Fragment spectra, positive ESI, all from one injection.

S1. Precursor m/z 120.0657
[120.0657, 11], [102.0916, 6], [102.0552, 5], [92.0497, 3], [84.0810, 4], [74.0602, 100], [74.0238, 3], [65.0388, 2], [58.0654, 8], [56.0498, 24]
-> Ion C4H10NO3+, likely [M+H]+ of C4H9NO3; structure open. RT 114 s.
Assigned peaks: 120.0657 = C4H10NO3+ precursor | 102.0552 = C4H8NO2+ (H2O lost) | 74.0602 = C3H8NO+ (CH2O2 lost) | 58.0654 = C3H8N+ (CH2O3 lost) | 56.0498 = C3H6N+ (CH2O2 + H2O lost)
Chance of each structure for C4H9NO3 [M+H]+: threonine, CC(O)C(N)C(=O)O, p=0.16 | other, p=0.84

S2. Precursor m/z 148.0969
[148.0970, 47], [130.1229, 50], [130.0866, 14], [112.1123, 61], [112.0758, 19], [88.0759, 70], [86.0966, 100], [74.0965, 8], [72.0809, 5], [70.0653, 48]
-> Ion formula C6H14NO3+; adduct and structure open. Likely class: Carboxylic acids and derivatives. RT 123 s.
Assigned peaks: 148.0970 = C6H14NO3+ precursor | 130.0866 = C6H12NO2+ (H2O lost) | 112.0758 = C6H10NO+ (2 H2O lost) | 88.0759 = C4H10NO+ (C2H4O2 lost) | 86.0966 = C5H12N+ (CH2O3 lost) | 74.0965 = C4H12N+ (C2H2O3 lost) | 72.0809 = C4H10N+ (C2H4O3 lost) | 70.0653 = C4H8N+ (C2H6O3 lost)

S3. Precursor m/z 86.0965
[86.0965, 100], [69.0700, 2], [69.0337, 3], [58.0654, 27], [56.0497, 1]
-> Ion C5H12N+, likely [M+H]+ of C5H11N; structure open. RT 130 s.
Assigned peaks: 86.0965 = C5H12N+ precursor | 69.0700 = C5H9+ (NH3 lost) | 58.0654 = C3H8N+ (C2H4 lost)
Chance of each structure for C5H11N [M+H]+: 2-ethyl-2-methylaziridine, CCC1(C)CN1, p=0.14 | N-ethylcyclopropanamine, CCNC1CC1, p=0.06 | 2-ethyl-3-methylaziridine, CCC1NC1C, p=0.05 | other, p=0.75

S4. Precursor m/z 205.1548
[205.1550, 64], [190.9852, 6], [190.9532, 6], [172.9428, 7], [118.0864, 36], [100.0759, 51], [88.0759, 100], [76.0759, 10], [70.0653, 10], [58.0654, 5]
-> Ion C9H21N2O3+, likely [M+H]+ of C9H20N2O3; structure open. RT 136 s.
Assigned peaks: 205.1550 = C9H21N2O3+ precursor | 118.0864 = C5H12NO2+ (C4H9NO lost) | 100.0759 = C5H10NO+ | 88.0759 = C4H10NO+ | 76.0759 = C3H10NO+ | 70.0653 = C4H8N+ | 58.0654 = C3H8N+

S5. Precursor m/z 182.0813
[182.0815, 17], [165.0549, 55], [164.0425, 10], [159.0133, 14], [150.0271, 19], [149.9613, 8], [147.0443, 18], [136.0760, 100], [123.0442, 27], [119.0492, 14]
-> C9H11NO3, seen as [M+H]+; assigned to Tyrosine, NC(Cc1ccc(O)cc1)C(=O)O. RT 190 s.
Assigned peaks: 182.0815 = C9H12NO3+ precursor | 165.0549 = C9H9O3+ (NH3 lost) | 147.0443 = C9H7O2+ (H2O + NH3 lost) | 136.0760 = C8H10NO+ tyrosine immonium | 123.0442 = C7H7O2+ (C2H5NO lost) | 119.0492 = C8H7O+ (CH5NO2 lost)
Chance of each structure for C9H11NO3 [M+H]+: Tyrosine, NC(Cc1ccc(O)cc1)C(=O)O, p=0.96 | other, p=0.04

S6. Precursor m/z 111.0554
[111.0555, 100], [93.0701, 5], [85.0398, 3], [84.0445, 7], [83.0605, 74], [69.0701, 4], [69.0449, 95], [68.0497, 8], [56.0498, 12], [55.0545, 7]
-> Ion formula C5H7N2O+; adduct and structure open. RT 301 s.
Assigned peaks: 111.0555 = C5H7N2O+ precursor | 84.0445 = C4H6NO+ (HCN lost) | 83.0605 = C4H7N2+ (CO lost) | 69.0449 = C3H5N2+ (C2H2O lost) | 68.0497 = C4H6N+ (HNCO lost) | 56.0498 = C3H6N+ (C2HNO lost) | 55.0545 = C4H7+ (CN2O lost)

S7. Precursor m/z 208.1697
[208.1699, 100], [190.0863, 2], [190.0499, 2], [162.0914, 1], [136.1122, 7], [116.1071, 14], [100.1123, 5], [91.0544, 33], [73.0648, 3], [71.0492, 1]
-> Ion formula C13H22NO+; adduct and structure open. Likely class: Benzene and substituted derivatives. RT 435 s.
Assigned peaks: 208.1699 = C13H22NO+ precursor | 136.1122 = C9H14N+ (C4H8O lost) | 116.1071 = C6H14NO+ (C7H8 lost) | 100.1123 = C6H14N+ | 91.0544 = C7H7+ | 73.0648 = C4H9O+
Chance of each structure for C13H22NO [M]+: C[N+](C)(CCCCO)Cc1ccccc1 (in silico), p=0.14 | CCC(O)C[N+](C)(C)Cc1ccccc1 (in silico), p=0.08 | other, p=0.78

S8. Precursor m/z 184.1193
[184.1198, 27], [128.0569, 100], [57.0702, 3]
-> Ion C7H14N5O+, likely [M+H]+ of C7H13N5O; structure open. Likely class: Triazines. RT 542 s.
Chance of each structure for C7H13N5O [M+H]+: Terbutylazine-desethyl-2-hydroxy, CC(C)(C)Nc1nc(N)nc(O)n1, p=0.30 | other, p=0.70

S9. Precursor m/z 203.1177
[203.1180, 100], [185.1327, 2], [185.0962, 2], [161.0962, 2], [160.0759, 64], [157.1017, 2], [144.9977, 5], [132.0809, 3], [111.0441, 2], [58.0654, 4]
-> Ion C12H15N2O+, likely [M+H]+ of C12H14N2O; structure open. RT 563 s.
Assigned peaks: 203.1180 = C12H15N2O+ precursor | 160.0759 = C10H10NO+ (C2H5N lost) | 132.0809 = C9H10N+ (C3H5NO lost) | 58.0654 = C3H8N+
Chance of each structure for C12H14N2O [M+H]+: 2'-methylspiro[1H-indole-3,3'-pyrrolidine]-2-one, CC1NCCC12C(=O)Nc1ccccc12, p=0.28 | Coerulescine, CN1CCC2(C1)C(=O)Nc1ccccc12, p=0.05 | other, p=0.67

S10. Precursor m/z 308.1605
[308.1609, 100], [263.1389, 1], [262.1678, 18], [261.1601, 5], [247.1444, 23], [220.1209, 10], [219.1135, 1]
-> Level 4: C15H21N3O4 | [M+H]+. RT 592 s.
Assigned peaks: 308.1609 = C15H22N3O4+ precursor | 263.1389 = C14H19N2O3+ (CH3NO lost) | 247.1444 = C14H19N2O2+ (CH3NO2 lost) | 220.1209 = C12H16N2O2+•

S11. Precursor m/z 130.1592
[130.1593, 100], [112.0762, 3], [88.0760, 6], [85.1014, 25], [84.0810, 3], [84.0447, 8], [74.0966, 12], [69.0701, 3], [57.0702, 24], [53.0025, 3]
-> Ion formula C8H20N+; adduct and structure open. RT 606 s.
Assigned peaks: 130.1593 = C8H20N+ precursor | 85.1014 = C6H13+ (C2H7N lost) | 74.0966 = C4H12N+ (C4H8 lost) | 69.0701 = C5H9+ (C3H11N lost) | 57.0702 = C4H9+ (C4H11N lost)

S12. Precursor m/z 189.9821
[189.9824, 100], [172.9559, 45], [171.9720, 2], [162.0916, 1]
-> Ion formula C7H6Cl2NO+; adduct and structure open. RT 665 s.
Assigned peaks: 189.9824 = C7H6Cl2NO+ precursor | 172.9559 = C7H3Cl2O+ (NH3 lost) | 171.9720 = C7H4Cl2N+ (H2O lost)

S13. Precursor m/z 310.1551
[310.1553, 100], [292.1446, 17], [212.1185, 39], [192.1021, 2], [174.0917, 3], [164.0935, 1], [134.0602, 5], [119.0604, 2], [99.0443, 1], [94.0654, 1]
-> Ion C18H20N3O2+, likely [M+H]+ of C18H19N3O2; structure open. RT 693 s.
Assigned peaks: 310.1553 = C18H20N3O2+ precursor | 292.1446 = C18H18N3O+ (H2O lost) | 212.1185 = C13H14N3+ (C5H6O2 lost) | 192.1021 = C11H14NO2+ | 174.0917 = C11H12NO+ | 134.0602 = C8H8NO+ | 119.0604 = C7H7N2+
Chance of each structure for C18H19N3O2 [M+H]+: CC(=O)CCC(=O)NC(=Nc1ccccc1)Nc1ccccc1 (in silico), p=0.16 | other, p=0.84

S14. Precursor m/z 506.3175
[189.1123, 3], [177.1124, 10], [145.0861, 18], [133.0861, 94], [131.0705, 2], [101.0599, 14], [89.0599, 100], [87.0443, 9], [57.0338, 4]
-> Ion C21H48NO12+, likely [M+NH4]+ of C21H44O12; structure open. RT 719 s.
Assigned peaks: 177.1124 = C8H17O4+ | 145.0861 = C7H13O3+ | 133.0861 = C6H13O3+ | 101.0599 = C5H9O2+ | 89.0599 = C4H9O2+ | 87.0443 = C4H7O2+
Chance of each structure for C21H44O12 [M+NH4]+: OCCOCCOCCOCCOCCOCC(O)COCCOCCOCCOCCO (in silico), p=0.06 | OCCOCCOCCOCCOCCOCCOCC(O)COCCOCCOCCO (in silico), p=0.06 | other, p=0.88

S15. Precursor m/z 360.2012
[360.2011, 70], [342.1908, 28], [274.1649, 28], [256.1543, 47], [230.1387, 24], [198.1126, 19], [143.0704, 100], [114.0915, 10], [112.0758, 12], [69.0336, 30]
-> Ion C17H30NO7+, likely [M+H]+ of C17H29NO7; structure open. RT 730 s.
Assigned peaks: 360.2011 = C17H30NO7+ precursor | 342.1908 = C17H28NO6+ (H2O lost) | 274.1649 = C13H24NO5+ (C4H6O2 lost) | 256.1543 = C13H22NO4+ | 230.1387 = C11H20NO4+ | 198.1126 = C10H16NO3+ | 143.0704 = C7H11O3+ | 114.0915 = C6H12NO+ | 112.0758 = C6H10NO+ | 69.0336 = C4H5O+
Chance of each structure for C17H29NO7 [M+H]+: C=C(C)C(=O)OCC(O)CN(CC(C)O)CC(O)COC(=O)C(=C)C (in silico), p=0.14 | other, p=0.86

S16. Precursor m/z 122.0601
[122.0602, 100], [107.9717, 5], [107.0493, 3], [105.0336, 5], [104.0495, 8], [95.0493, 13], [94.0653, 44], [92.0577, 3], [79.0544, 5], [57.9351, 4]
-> Ion formula C7H8NO+; adduct and structure open. RT 744 s.
Assigned peaks: 122.0602 = C7H8NO+ precursor | 105.0336 = C7H5O+ (NH3 lost) | 104.0495 = C7H6N+ (H2O lost) | 95.0493 = C6H7O+ (HCN lost) | 94.0653 = C6H8N+ (CO lost) | 79.0544 = C6H7+ (HNCO lost)

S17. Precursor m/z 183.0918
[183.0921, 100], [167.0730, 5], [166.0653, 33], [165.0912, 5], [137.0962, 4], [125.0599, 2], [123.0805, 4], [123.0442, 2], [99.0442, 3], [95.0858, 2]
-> Ion C12H11N2+, likely [M+H]+ of C12H10N2; structure open. RT 750 s.
Assigned peaks: 183.0921 = C12H11N2+ precursor | 167.0730 = C12H9N+• | 166.0653 = C12H8N+ (NH3 lost)

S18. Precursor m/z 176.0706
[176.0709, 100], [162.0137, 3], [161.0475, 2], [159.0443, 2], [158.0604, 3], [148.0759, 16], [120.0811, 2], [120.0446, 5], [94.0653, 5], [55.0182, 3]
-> Ion C10H10NO2+, likely [M+H]+ of C10H9NO2; structure open. RT 763 s.
Assigned peaks: 176.0709 = C10H10NO2+ precursor | 161.0475 = C9H7NO2+• | 159.0443 = C10H7O2+ (NH3 lost) | 158.0604 = C10H8NO+ (H2O lost) | 148.0759 = C9H10NO+ (CO lost) | 120.0811 = C8H10N+ (C2O2 lost) | 120.0446 = C7H6NO+ (C3H4O lost) | 94.0653 = C6H8N+ (C4H2O2 lost) | 55.0182 = C3H3O+

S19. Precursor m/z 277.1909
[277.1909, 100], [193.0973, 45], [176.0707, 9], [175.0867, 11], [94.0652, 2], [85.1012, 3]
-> Ion C16H25N2O2+, likely [M+H]+ of C16H24N2O2; structure open. RT 797 s.
Assigned peaks: 277.1909 = C16H25N2O2+ precursor | 193.0973 = C10H13N2O2+ (C6H12 lost) | 176.0707 = C10H10NO2+ | 175.0867 = C10H11N2O+ | 85.1012 = C6H13+

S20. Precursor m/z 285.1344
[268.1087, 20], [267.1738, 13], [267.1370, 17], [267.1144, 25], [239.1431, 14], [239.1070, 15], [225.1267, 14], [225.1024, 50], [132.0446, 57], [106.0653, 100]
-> Ion formula probably C15H17N4O2+. RT 817 s.
Assigned peaks: 268.1087 = C15H14N3O2+ (NH3 lost) | 239.1070 = C14H13N3O+• | 225.1267 = C14H15N3+• | 225.1024 = C14H13N2O+ (CH4N2O lost) | 132.0446 = C8H6NO+ | 106.0653 = C7H8N+
Chance of each structure for C15H16N4O2 [M+H]+: NC(=O)Nc1ccc(Cc2ccc(NC(N)=O)cc2)cc1, p=0.34 | other, p=0.66

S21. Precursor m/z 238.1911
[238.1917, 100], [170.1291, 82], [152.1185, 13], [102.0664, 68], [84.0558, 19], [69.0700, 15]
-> Ion C13H24N3O+, likely [M+H]+ of C13H23N3O; structure open. RT 822 s.
Assigned peaks: 238.1917 = C13H24N3O+ precursor | 170.1291 = C8H16N3O+ (C5H8 lost) | 152.1185 = C8H14N3+ (C5H10O lost) | 102.0664 = C3H8N3O+ | 84.0558 = C3H6N3+ | 69.0700 = C5H9+

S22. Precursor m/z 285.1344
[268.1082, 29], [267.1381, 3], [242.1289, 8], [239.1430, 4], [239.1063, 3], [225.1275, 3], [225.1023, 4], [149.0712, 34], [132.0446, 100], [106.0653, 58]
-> Ion formula probably C15H17N4O2+. Likely class: Benzene and substituted derivatives. RT 841 s.
Assigned peaks: 268.1082 = C15H14N3O2+ (NH3 lost) | 242.1289 = C14H16N3O+ (HNCO lost) | 149.0712 = C8H9N2O+ | 132.0446 = C8H6NO+ | 106.0653 = C7H8N+
Chance of each structure for C15H16N4O2 [M+H]+: NC(=O)Nc1ccc(Cc2ccc(NC(N)=O)cc2)cc1, p=0.34 | other, p=0.66

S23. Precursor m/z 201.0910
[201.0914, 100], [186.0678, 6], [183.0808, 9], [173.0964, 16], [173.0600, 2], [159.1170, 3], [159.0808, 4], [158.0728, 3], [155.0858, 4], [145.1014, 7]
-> Ion formula C13H13O2+; adduct and structure open. RT 847 s.
Assigned peaks: 201.0914 = C13H13O2+ precursor | 186.0678 = C12H10O2+• | 183.0808 = C13H11O+ (H2O lost) | 173.0964 = C12H13O+ (CO lost) | 173.0600 = C11H9O2+ (C2H4 lost) | 159.0808 = C11H11O+ (C2H2O lost) | 158.0728 = C11H10O+• | 155.0858 = C12H11+ (CH2O2 lost) | 145.1014 = C11H13+ (C2O2 lost)

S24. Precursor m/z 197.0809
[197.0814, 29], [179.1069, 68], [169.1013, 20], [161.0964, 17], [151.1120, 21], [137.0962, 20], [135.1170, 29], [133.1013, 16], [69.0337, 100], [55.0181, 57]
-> Ion formula C10H13O4+; adduct and structure open. RT 859 s.
Assigned peaks: 197.0814 = C10H13O4+ precursor | 69.0337 = C4H5O+ | 55.0181 = C3H3O+
Chance of each structure for C10H12O4 [M+H]+: Cantharidin, CC12C(=O)OC(=O)C1(C)C1CCC2O1, p=0.23 | 2-[(E)-but-2-enoyl]oxyethenyl (E)-but-2-enoate, CC=CC(=O)OC=COC(=O)C=CC, p=0.05 | other, p=0.72

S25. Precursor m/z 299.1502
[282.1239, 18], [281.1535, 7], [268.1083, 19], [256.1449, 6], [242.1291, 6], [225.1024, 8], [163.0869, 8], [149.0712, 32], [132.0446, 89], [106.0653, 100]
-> Ion C16H19N4O2+, likely [M+H]+ of C16H18N4O2; structure open. RT 861 s.
Assigned peaks: 282.1239 = C16H16N3O2+ (NH3 lost) | 268.1083 = C15H14N3O2+ (CH5N lost) | 256.1449 = C15H18N3O+ (HNCO lost) | 242.1291 = C14H16N3O+ (C2H3NO lost) | 225.1024 = C14H13N2O+ (C2H6N2O lost) | 163.0869 = C9H11N2O+ | 149.0712 = C8H9N2O+ | 132.0446 = C8H6NO+ | 106.0653 = C7H8N+

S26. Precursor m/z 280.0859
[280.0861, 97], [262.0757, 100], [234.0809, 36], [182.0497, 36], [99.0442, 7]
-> Ion C11H14N5O2S+, likely [M+H]+ of C11H13N5O2S; structure open. Likely class: Imidazopyrimidines. RT 879 s.
Assigned peaks: 280.0861 = C11H14N5O2S+ precursor | 262.0757 = C11H12N5OS+ (H2O lost) | 234.0809 = C10H12N5S+ (CH2O2 lost) | 182.0497 = C6H8N5S+ (C5H6O2 lost) | 99.0442 = C5H7O2+
Chance of each structure for C11H13N5O2S [M+H]+: CSc1nc(NCC=C(C)C(=O)O)c2[nH]cnc2n1 (in silico), p=0.22 | other, p=0.78

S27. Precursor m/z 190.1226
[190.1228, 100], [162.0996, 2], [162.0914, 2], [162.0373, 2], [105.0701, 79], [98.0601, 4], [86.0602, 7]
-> Ion formula C12H16NO+; adduct and structure open. RT 918 s.
Assigned peaks: 190.1228 = C12H16NO+ precursor | 105.0701 = C8H9+ (C4H7NO lost) | 98.0601 = C5H8NO+ (C7H8 lost) | 86.0602 = C4H8NO+

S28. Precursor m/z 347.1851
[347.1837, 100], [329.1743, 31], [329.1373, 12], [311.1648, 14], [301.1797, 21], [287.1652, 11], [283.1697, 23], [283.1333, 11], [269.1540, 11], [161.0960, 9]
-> Ion formula C20H27O5+; adduct and structure open. RT 924 s.
Assigned peaks: 347.1837 = C20H27O5+ precursor | 329.1743 = C20H25O4+ (H2O lost) | 311.1648 = C20H23O3+ (2 H2O lost) | 301.1797 = C19H25O3+ (CH2O2 lost) | 287.1652 = C18H23O3+ (C2H4O2 lost) | 283.1697 = C19H23O2+ (CH2O2 + H2O lost) | 283.1333 = C18H19O3+ (C2H8O2 lost) | 269.1540 = C18H21O2+ (C2H6O3 lost) | 161.0960 = C11H13O+

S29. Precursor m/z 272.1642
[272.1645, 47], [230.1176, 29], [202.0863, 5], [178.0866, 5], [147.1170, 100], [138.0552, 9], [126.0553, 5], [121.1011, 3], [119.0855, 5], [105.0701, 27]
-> Ion formula C17H22NO2+; adduct and structure open. RT 926 s.
Assigned peaks: 272.1645 = C17H22NO2+ precursor | 230.1176 = C14H16NO2+ (C3H6 lost) | 202.0863 = C12H12NO2+ (C5H10 lost) | 178.0866 = C10H12NO2+ (C7H10 lost) | 147.1170 = C11H15+ | 138.0552 = C7H8NO2+ | 126.0553 = C6H8NO2+ | 119.0855 = C9H11+ | 105.0701 = C8H9+

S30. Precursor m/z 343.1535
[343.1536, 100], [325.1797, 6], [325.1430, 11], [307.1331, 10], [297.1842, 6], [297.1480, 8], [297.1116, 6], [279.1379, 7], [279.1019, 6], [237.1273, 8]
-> Ion formula C20H23O5+; adduct and structure open. RT 933 s.
Assigned peaks: 343.1536 = C20H23O5+ precursor | 325.1430 = C20H21O4+ (H2O lost) | 307.1331 = C20H19O3+ (2 H2O lost) | 297.1480 = C19H21O3+ (CH2O2 lost) | 297.1116 = C18H17O4+ (C2H6O lost) | 279.1379 = C19H19O2+ (CH2O2 + H2O lost) | 279.1019 = C18H15O3+ (C2H8O2 lost) | 237.1273 = C17H17O+

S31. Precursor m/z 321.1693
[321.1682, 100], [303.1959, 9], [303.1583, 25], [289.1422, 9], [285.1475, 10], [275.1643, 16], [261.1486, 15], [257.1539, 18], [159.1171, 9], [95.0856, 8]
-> Ion formula C18H25O5+; adduct and structure open. RT 937 s.
Assigned peaks: 321.1682 = C18H25O5+ precursor | 303.1583 = C18H23O4+ (H2O lost) | 275.1643 = C17H23O3+ (CH2O2 lost) | 261.1486 = C16H21O3+ (C2H4O2 lost) | 257.1539 = C17H21O2+ (CH2O2 + H2O lost) | 159.1171 = C12H15+ | 95.0856 = C7H11+

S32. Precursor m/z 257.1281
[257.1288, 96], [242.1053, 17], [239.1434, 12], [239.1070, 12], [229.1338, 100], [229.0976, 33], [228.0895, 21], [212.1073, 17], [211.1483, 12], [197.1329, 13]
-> Ion formula C15H17N2O2+; adduct and structure open. RT 961 s.
Assigned peaks: 257.1288 = C15H17N2O2+ precursor | 242.1053 = C14H14N2O2+• | 229.1338 = C14H17N2O+ (CO lost) | 229.0976 = C13H13N2O2+ (C2H4 lost) | 228.0895 = C13H12N2O2+• | 212.1073 = C14H14NO+ (CH3NO lost)

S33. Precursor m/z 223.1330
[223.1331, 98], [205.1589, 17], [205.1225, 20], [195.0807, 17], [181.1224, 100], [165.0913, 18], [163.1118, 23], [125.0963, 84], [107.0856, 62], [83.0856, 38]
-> Ion formula C13H19O3+; adduct and structure open. RT 972 s.
Assigned peaks: 223.1331 = C13H19O3+ precursor | 205.1225 = C13H17O2+ (H2O lost) | 181.1224 = C11H17O2+ (C2H2O lost) | 165.0913 = C10H13O2+ (C3H6O lost) | 163.1118 = C11H15O+ (C2H4O2 lost) | 125.0963 = C8H13O+ (C5H6O2 lost) | 107.0856 = C8H11+ | 83.0856 = C6H11+

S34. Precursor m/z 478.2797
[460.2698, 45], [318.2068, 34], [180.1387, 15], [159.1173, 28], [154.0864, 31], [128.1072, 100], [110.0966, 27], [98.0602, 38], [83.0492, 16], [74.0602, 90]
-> Ion C26H40NO7+, likely [M+H]+ of C26H39NO7; structure open. RT 976 s.
Assigned peaks: 460.2698 = C26H38NO6+ (H2O lost) | 318.2068 = C19H28NO3+ | 180.1387 = C11H18NO+ | 159.1173 = C12H15+ | 154.0864 = C8H12NO2+ | 128.1072 = C7H14NO+ | 110.0966 = C7H12N+ | 98.0602 = C5H8NO+ | 83.0492 = C5H7O+ | 74.0602 = C3H8NO+

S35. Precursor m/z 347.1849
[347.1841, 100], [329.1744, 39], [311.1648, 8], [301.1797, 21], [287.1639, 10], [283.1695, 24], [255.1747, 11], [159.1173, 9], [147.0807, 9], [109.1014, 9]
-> Ion formula C20H27O5+; adduct and structure open. RT 984 s.
Assigned peaks: 347.1841 = C20H27O5+ precursor | 329.1744 = C20H25O4+ (H2O lost) | 311.1648 = C20H23O3+ (2 H2O lost) | 301.1797 = C19H25O3+ (CH2O2 lost) | 287.1639 = C18H23O3+ (C2H4O2 lost) | 283.1695 = C19H23O2+ (CH2O2 + H2O lost) | 255.1747 = C18H23O+ (C2H4O4 lost) | 159.1173 = C12H15+ | 147.0807 = C10H11O+ | 109.1014 = C8H13+

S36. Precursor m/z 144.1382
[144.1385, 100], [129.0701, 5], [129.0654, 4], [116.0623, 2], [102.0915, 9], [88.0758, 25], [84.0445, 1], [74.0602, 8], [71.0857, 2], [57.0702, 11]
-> Ion C8H18NO+, likely [M+H]+ of C8H17NO; structure open. RT 987 s.
Assigned peaks: 144.1385 = C8H18NO+ precursor | 102.0915 = C5H12NO+ (C3H6 lost) | 88.0758 = C4H10NO+ (C4H8 lost) | 74.0602 = C3H8NO+ (C5H10 lost) | 71.0857 = C5H11+ (C3H7NO lost) | 57.0702 = C4H9+ (C4H9NO lost)
Chance of each structure for C8H17NO [M+H]+: Octanamide, CCCCCCCC(N)=O, p=0.49 | other, p=0.51

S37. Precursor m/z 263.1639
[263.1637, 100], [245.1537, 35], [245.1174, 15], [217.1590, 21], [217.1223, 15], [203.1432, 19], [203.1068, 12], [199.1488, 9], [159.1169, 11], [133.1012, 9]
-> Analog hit: parthenolide | C=C1C(=O)OC2C1CCC(C)=CCCC1(C)OC21 | [M+H]+ | delta +14.0157 | +CH2. That gives C16H22O3 ([M+H]+). The link is tentative. RT 991 s.
Assigned peaks: 263.1637 = C16H23O3+ precursor | 245.1537 = C16H21O2+ (H2O lost) | 217.1590 = C15H21O+ (CH2O2 lost) | 217.1223 = C14H17O2+ (C2H6O lost) | 203.1432 = C14H19O+ (C2H4O2 lost) | 203.1068 = C13H15O2+ (C3H8O lost) | 199.1488 = C15H19+ (CH2O2 + H2O lost) | 159.1169 = C12H15+ | 133.1012 = C10H13+

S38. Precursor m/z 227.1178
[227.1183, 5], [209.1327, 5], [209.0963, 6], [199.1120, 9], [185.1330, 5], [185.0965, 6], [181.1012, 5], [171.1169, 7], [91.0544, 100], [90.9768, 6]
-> Ion formula C14H15N2O+; adduct and structure open. RT 1012 s.
Assigned peaks: 227.1183 = C14H15N2O+ precursor | 185.0965 = C13H13O+ (CH2N2 lost) | 171.1169 = C13H15+ (CN2O lost) | 91.0544 = C7H7+

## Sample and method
Instrument: Q Exactive HF
Study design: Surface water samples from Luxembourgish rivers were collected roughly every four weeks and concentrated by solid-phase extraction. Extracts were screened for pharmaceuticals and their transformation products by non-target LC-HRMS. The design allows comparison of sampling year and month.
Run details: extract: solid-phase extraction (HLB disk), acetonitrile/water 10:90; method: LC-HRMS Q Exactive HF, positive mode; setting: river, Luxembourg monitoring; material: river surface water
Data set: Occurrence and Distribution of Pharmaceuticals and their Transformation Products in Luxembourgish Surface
